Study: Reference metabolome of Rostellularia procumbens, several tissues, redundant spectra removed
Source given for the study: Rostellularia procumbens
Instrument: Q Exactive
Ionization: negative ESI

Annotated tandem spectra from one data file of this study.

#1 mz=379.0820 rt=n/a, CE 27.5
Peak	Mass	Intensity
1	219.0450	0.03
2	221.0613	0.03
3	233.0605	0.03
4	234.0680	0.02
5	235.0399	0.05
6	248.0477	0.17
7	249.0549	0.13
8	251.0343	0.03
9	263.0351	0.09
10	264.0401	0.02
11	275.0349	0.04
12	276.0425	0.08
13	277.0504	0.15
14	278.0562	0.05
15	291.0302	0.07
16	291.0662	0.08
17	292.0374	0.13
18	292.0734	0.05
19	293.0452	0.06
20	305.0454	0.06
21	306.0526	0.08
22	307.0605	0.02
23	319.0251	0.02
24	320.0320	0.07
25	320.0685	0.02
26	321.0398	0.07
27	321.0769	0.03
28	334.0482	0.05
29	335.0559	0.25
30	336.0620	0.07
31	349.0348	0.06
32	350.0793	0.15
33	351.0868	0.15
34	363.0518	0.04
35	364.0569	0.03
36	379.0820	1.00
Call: The ion is C21H15O7-. Confidence 1.00.

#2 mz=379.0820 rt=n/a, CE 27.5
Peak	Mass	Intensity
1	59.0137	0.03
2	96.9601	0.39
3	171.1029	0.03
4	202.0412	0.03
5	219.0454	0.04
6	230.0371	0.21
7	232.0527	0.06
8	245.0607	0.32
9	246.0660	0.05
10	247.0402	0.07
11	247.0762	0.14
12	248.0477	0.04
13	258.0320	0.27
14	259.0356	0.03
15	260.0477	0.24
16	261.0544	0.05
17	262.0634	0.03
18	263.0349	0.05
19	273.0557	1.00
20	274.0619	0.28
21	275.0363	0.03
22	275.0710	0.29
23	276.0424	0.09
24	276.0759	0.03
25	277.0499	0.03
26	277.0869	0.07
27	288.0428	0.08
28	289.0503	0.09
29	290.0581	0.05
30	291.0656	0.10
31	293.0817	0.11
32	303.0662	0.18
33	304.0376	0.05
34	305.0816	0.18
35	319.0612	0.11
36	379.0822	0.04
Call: The ion is C21H15O7-. Likely class: Arylnaphthalene lignans. Confidence 1.00.

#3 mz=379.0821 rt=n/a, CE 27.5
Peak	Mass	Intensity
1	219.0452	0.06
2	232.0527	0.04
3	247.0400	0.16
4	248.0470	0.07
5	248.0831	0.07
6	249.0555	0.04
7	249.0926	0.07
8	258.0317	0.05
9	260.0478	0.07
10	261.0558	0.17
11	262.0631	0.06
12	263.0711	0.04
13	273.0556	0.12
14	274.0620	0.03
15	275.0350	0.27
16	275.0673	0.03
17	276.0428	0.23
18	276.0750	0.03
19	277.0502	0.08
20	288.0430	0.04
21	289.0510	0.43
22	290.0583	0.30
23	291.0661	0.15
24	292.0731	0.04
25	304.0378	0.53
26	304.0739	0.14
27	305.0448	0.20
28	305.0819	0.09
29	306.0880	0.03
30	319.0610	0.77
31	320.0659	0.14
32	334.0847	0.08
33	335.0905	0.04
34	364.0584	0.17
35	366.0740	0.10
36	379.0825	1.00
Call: Putatively Diphyllin (C21H16O7, [M-H]-): COc1cc2c(O)c3c(c(-c4ccc5c(c4)OCO5)c2cc1OC)C(=O)OC3. Belongs to Lignans, neolignans and related compounds > Arylnaphthalene lignans.
